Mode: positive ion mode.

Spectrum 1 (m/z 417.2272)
# abundant, > 20 %
95.0496 [C6H7O+], 417.2261 [C24H33O6+ (precursor)], 133.1012, 135.0805, 119.0857 [C9H11+], 153.0910 [C9H13O2+], 93.0703 [C7H9+], 121.0650 [C8H9O+], 83.0497 [C5H7O+], 149.0961, 167.1066 [C10H15O2+], 121.1013, 107.0859 [C8H11+], 145.1012
What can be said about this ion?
The ion is C24H33O6+. Observed at 469 s.

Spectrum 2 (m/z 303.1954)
# abundant, > 20 %
303.1946 [C19H27O3+ (precursor)], 285.1843 [C19H25O2+ (H2O lost)], 149.0961, 153.0910 [C9H13O2+ (C10H14O lost)], 123.1170 [C9H15+ (C10H12O3 lost)], 183.1168 [C14H15+ (C5H12O3 lost)], 121.1014, 245.1534 [C16H21O2+ (C3H6O lost)], 107.0858 [C8H11+ (C11H16O3 lost)], 201.1274 [C14H17O+ (C5H10O2 lost)], 173.1324 [C13H17+ (C6H10O3 lost)], 189.1274 [C13H17O+ (C6H10O2 lost)], 257.1895 [C18H25O+ (CH2O2 lost)], 119.0857 [C9H11+ (C10H16O3 lost)]
What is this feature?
The ion is C19H27O3+. Observed at 470 s.

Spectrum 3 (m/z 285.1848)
# abundant, > 20 %
95.0496 [C6H7O+ (C13H18O lost)], 285.1844 [C19H25O2+ (precursor)], 183.1168 [C14H15+ (C5H10O2 lost)], 189.1274 [C13H17O+ (C6H8O lost)], 190.1351 [C13H18O+•], 175.1117 [C12H15O+ (C7H10O lost)]
# less abundant, 5–20 %
197.1325 [C15H17+ (C4H8O2 lost)], 171.1168 [C13H15+ (C6H10O2 lost)], 201.1274 [C14H17O+ (C5H8O lost)], 119.0858 [C9H11+ (C10H14O2 lost)], 149.0961, 133.1012, 123.0806, 173.1325 [C13H17+ (C6H8O2 lost)]
Identity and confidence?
The ion is C19H25O2+. Observed at 470 s.

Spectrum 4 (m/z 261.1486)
# abundant, > 20 %
261.1482 [C16H21O3+ (precursor)], 99.0444 [C5H7O2+ (C11H14O lost)]
# less abundant, 5–20 %
201.1272 [C14H17O+ (C2H4O2 lost)], 173.1323 [C13H17+ (C3H4O3 lost)], 159.0803 [C11H11O+ (C5H10O2 lost)], 107.0858 [C8H11+ (C8H10O3 lost)], 135.0804, 205.0857 [C12H13O3+ (C4H8 lost)], 177.0908 [C11H13O2+ (C5H8O lost)], 215.1428 [C15H19O+ (CH2O2 lost)], 243.1374 [C16H19O2+ (H2O lost)], 131.0855 [C10H11+ (C6H10O3 lost)], 159.1166 [C12H15+ (C4H6O3 lost)], 109.0650 [C7H9O+ (C9H12O2 lost)]
Best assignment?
The ion is C16H21O3+. Observed at 470 s.

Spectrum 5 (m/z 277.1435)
# abundant, > 20 %
231.1378 [C15H19O2+ (CH2O2 lost)], 175.0753 [C11H11O2+ (C5H10O2 lost)], 277.1433 [C16H21O4+ (precursor)], 137.0961 [C9H13O+ (C7H8O3 lost)], 167.0703 [C9H11O3+ (C7H10O lost)], 193.0496 [C10H9O4+ (C6H12 lost)]
# less abundant, 5–20 %
217.1222 [C14H17O2+ (C2H4O2 lost)], 83.0497 [C5H7O+ (C11H14O3 lost)], 123.0806, 193.0859 [C11H13O3+ (C5H8O lost)], 201.1273 [C14H17O+ (C2H4O3 lost)], 221.0807 [C12H13O4+ (C4H8 lost)], 109.1015 [C8H13+ (C8H8O4 lost)], 259.1328 [C16H19O3+ (H2O lost)]
What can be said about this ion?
The ion is C16H21O4+. Observed at 470 s.

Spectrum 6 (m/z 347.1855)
# abundant, > 20 %
163.1116 [C11H15O+ (C9H12O4 lost)], 167.0702 [C9H11O3+ (C11H16O2 lost)], 224.1405 [C13H20O3+•], 205.1222 [C13H17O2+ (C7H10O3 lost)]
# less abundant, 5–20 %
95.0496 [C6H7O+], 209.1166 [C12H17O3+ (C8H10O2 lost)], 347.1843 [C20H27O5+ (precursor)], 125.0598 [C7H9O2+], 83.0497 [C5H7O+], 123.0442 [C7H7O2+], 223.1319, 329.1739, 121.1013, 145.1011
What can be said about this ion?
The ion is C20H27O5+. Observed at 471 s.

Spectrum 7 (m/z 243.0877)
# abundant, > 20 %
243.0874 [C12H11N4O2+ (precursor)]
# less abundant, 5–20 %
172.0868 [C10H10N3+ (C2HNO2 lost)], 216.0766 [C11H10N3O2+ (HCN lost)]
# low abundance, ≤ 5 %
200.0817 [C11H10N3O+ (HNCO lost)], 198.0659 [C11H8N3O+ (CH3NO lost)], 190.0971, 218.0925, 174.1026, 145.0759, 170.0712
What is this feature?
Level 2: lumichrome | C12H10N4O2 | [M+H]+ | Cc1cc2nc3[nH]c(=O)[nH]c(=O)c3nc2cc1C Isomers are not excluded. Class: Pteridines and derivatives. Observed at 472 s.

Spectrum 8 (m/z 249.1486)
# abundant, > 20 %
249.1483 [C15H21O3+ (precursor)], 147.1168 [C11H15+ (C4H6O3 lost)]
# less abundant, 5–20 %
189.1274 [C13H17O+ (C2H4O2 lost)], 231.1378 [C15H19O2+ (H2O lost)], 119.0858 [C9H11+ (C6H10O3 lost)], 105.0703 [C8H9+ (C7H12O3 lost)], 95.0496 [C6H7O+ (C9H14O2 lost)], 121.1014, 145.1012, 137.0598 [C8H9O2+ (C7H12O lost)], 109.0651 [C7H9O+ (C8H12O2 lost)], 175.0754 [C11H11O2+ (C4H10O lost)], 147.0805 [C10H11O+ (C5H10O2 lost)], 191.1067 [C12H15O2+ (C3H6O lost)]
Identity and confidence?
The ion is C15H21O3+. Observed at 472 s.

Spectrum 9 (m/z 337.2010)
# abundant, > 20 %
337.2006 [C19H29O5+ (precursor)], 235.1327 [C14H19O3+ (C5H10O2 lost)], 151.0753 [C9H11O2+ (C10H18O3 lost)], 97.0288 [C5H5O2+]
# less abundant, 5–20 %
207.1379 [C13H19O2+ (C6H10O3 lost)], 189.1273 [C13H17O+ (C6H12O4 lost)], 305.1744 [C18H25O4+ (CH4O lost)], 123.0806, 175.1116 [C12H15O+ (C7H14O4 lost)], 75.0447 [C3H7O2+], 319.1898 [C19H27O4+ (H2O lost)], 107.0858 [C8H11+], 149.0961, 125.0962 [C8H13O+]
Best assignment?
The ion is C19H29O5+. Observed at 473 s.

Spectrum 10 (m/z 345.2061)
# abundant, > 20 %
345.2053 [C21H29O4+ (precursor)], 213.1272 [C15H17O+ (C6H12O3 lost)], 121.1013, 327.1948 [C21H27O3+ (H2O lost)], 167.1066 [C10H15O2+ (C11H14O2 lost)], 149.0960, 109.1014 [C8H13+], 147.0803 [C10H11O+ (C11H18O3 lost)], 137.0960 [C9H13O+], 119.0857 [C9H11+], 83.0497 [C5H7O+], 95.0496 [C6H7O+], 161.0960 [C11H13O+ (C10H16O3 lost)], 245.1534 [C16H21O2+ (C5H8O2 lost)]
What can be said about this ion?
The ion is C21H29O4+. Observed at 473 s.

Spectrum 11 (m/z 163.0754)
# abundant, > 20 %
163.0751 [C10H11O2+ (precursor)], 135.0804, 95.0495 [C6H7O+ (C4H4O lost)], 107.0858 [C8H11+ (C2O2 lost)], 121.0649 [C8H9O+ (C2H2O lost)], 91.0547 [C7H7+ (C3H4O2 lost)]
# less abundant, 5–20 %
117.0700 [C9H9+ (CH2O2 lost)], 79.0548 [C6H7+ (C4H4O2 lost)], 145.0647 [C10H9O+ (H2O lost)], 105.0702 [C8H9+ (C2H2O2 lost)], 93.0703 [C7H9+ (C3H2O2 lost)], 119.0493 [C8H7O+ (C2H4O lost)], 115.0544 [C9H7+ (CH4O2 lost)], 107.0494 [C7H7O+ (C3H4O lost)]
Identity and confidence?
The ion is C10H11O2+. Observed at 474 s.

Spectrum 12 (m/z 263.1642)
# abundant, > 20 %
263.1638 [C16H23O3+ (precursor)], 119.0857 [C9H11+ (C7H12O3 lost)], 133.1012, 245.1534 [C16H21O2+ (H2O lost)], 161.0960 [C11H13O+ (C5H10O2 lost)], 137.0961 [C9H13O+ (C7H10O2 lost)], 185.1324 [C14H17+ (C2H6O3 lost)], 203.1429 [C14H19O+ (C2H4O2 lost)], 149.0961, 227.1428 [C16H19O+ (2 H2O lost)], 217.1585 [C15H21O+ (CH2O2 lost)]
# less abundant, 5–20 %
83.0497 [C5H7O+ (C11H16O2 lost)], 199.1480 [C15H19+ (CH2O2 + H2O lost)], 189.0909 [C12H13O2+ (C4H10O lost)]
Which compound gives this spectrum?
The ion is C16H23O3+. Observed at 474 s.

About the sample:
Source given for the study: Bacillariophyta
Instrument: Q Exactive
Preparation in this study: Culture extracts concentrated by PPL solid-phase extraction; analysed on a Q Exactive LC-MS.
Sample: extract: PPL solid-phase extraction
Title: Non-targeted metabolomics of diatom culture extracts
MassIVE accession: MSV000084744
